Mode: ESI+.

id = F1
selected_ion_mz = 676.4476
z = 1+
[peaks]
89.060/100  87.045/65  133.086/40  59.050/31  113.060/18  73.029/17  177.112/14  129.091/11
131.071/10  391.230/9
Ion C31H66NO14+, likely [M+NH4]+ of C31H62O14; structure open. RT = 6.4 min.
Assigned peaks: 177.112 C8H17O4+; 133.086 C6H13O3+; 131.071 C6H11O3+; 129.091 C7H13O2+; 113.060 C6H9O2+; 89.060 C4H9O2+; 87.045 C4H7O2+; 73.029 C3H5O2+; 59.050 C3H7O+

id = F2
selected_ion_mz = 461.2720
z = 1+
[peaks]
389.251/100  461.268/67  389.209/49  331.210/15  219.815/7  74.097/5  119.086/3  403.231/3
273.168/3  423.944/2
Unassigned. RT = 6.4 min

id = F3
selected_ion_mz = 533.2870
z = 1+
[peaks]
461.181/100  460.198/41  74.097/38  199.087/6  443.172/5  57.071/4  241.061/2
No confident match or formula. RT = 6.4 min

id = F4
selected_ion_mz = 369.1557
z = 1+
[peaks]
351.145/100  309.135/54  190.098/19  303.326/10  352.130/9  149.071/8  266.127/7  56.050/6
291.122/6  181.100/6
The ion is C19H21N4O4+. RT = 6.4 min.
Assigned peaks: 352.130 C19H18N3O4+ (NH3 lost); 351.145 C19H19N4O3+ (H2O lost); 309.135 C17H17N4O2+ (C2H4O2 lost); 190.098 C10H12N3O+; 149.071 C8H9N2O+; 56.050 C3H6N+

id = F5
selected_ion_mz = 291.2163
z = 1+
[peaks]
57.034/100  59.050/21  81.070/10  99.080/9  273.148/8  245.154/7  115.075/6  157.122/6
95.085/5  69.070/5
Ion C15H31O5+, likely [M+H]+ of C15H30O5; structure open. RT = 6.5 min.
Assigned peaks: 157.122 C9H17O2+; 115.075 C6H11O2+; 99.080 C6H11O+; 95.085 C7H11+; 81.070 C6H9+; 69.070 C5H9+; 59.050 C3H7O+; 57.034 C3H5O+
Chance of each structure for C15H30O5 [M+H]+: C=CCOCC(C)OCC(C)OCC(C)OCC(C)O: 0.32; other: 0.68

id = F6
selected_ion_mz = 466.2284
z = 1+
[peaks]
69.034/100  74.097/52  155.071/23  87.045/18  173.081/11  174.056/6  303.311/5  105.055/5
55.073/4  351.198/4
The ion is C20H36NO11+. Likely class: Carboxylic acids and derivatives. RT = 6.6 min.
Assigned peaks: 174.056 C10H8NO2+; 173.081 C8H13O4+; 155.071 C8H11O3+; 105.055 C4H9O3+; 87.045 C4H7O2+; 69.034 C4H5O+

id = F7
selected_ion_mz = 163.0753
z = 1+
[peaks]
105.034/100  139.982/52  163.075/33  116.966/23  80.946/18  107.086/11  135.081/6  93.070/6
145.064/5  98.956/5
The ion is C10H11O2+. RT = 6.6 min.
Assigned peaks: 163.075 C10H11O2+ (precursor); 145.064 C10H9O+ (H2O lost); 135.081 C9H11O+ (CO lost); 107.086 C8H11+ (C2O2 lost); 105.034 C7H5O+ (C3H6O lost); 93.070 C7H9+ (C3H2O2 lost)
Chance of each structure for C10H10O2 [M+H]+: Allyl benzoate, C=CCOC(=O)c1ccccc1: 0.37; Benzoylacetone, CC(=O)CC(=O)c1ccccc1: 0.05; other: 0.58

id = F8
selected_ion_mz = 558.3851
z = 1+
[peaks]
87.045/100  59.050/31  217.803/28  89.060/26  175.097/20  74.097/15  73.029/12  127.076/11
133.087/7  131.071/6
Ion C26H56NO11+, likely [M+NH4]+ of C26H52O11; structure open. RT = 6.7 min.
Assigned peaks: 175.097 C8H15O4+; 133.087 C6H13O3+; 131.071 C6H11O3+; 127.076 C7H11O2+; 89.060 C4H9O2+; 87.045 C4H7O2+; 73.029 C3H5O2+; 59.050 C3H7O+

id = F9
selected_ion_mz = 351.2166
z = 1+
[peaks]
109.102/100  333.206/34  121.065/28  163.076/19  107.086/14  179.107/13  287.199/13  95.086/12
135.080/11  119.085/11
Ion C20H31O5+, likely [M+H]+ of C20H30O5; structure open. RT = 6.7 min.
Assigned peaks: 333.206 C20H29O4+ (H2O lost); 179.107 C11H15O2+; 163.076 C10H11O2+; 135.080 C9H11O+; 121.065 C8H9O+; 119.085 C9H11+; 109.102 C8H13+; 107.086 C8H11+; 95.086 C7H11+
Chance of each structure for C20H30O5 [M+H]+: Chalcolactone, CC1CC(C)C(O)C(C)C(=O)CC(=O)OC(C)C(C)C=CC=CC1=O: 0.24; other: 0.76

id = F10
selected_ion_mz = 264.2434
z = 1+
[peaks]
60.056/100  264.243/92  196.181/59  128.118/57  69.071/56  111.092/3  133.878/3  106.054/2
Ion C16H30N3+, likely [M+H]+ of C16H29N3; structure open. RT = 6.7 min.
Assigned peaks: 264.243 C16H30N3+ (precursor); 196.181 C11H22N3+ (C5H8 lost); 128.118 C6H14N3+; 69.071 C5H9+
Chance of each structure for C16H29N3 [M+H]+: 1,2,3-tris(3-methylbut-2-enyl)guanidine, CC(C)=CCN=C(NCC=C(C)C)NCC=C(C)C: 0.15; CC(C)=CCNC(=N)N(CC=C(C)C)CC=C(C)C (in silico): 0.04; other: 0.81

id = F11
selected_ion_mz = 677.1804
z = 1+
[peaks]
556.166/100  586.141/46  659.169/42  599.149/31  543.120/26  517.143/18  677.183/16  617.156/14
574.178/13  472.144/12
No annotation. RT = 6.7 min

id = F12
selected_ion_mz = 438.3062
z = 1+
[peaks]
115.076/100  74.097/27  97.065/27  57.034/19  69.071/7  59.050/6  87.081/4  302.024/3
The ion is best explained as C21H44NO8+. RT = 6.8 min.
Assigned peaks: 115.076 C6H11O2+; 97.065 C6H9O+; 69.071 C5H9+; 59.050 C3H7O+; 57.034 C3H5O+

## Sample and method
Source given for the study: environmental samples
MS platform: Q Exactive HF
Preparation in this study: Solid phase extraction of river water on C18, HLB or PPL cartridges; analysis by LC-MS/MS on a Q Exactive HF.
Run details: material: river water dissolved organic matter; extract: HLB solid phase extraction
Study: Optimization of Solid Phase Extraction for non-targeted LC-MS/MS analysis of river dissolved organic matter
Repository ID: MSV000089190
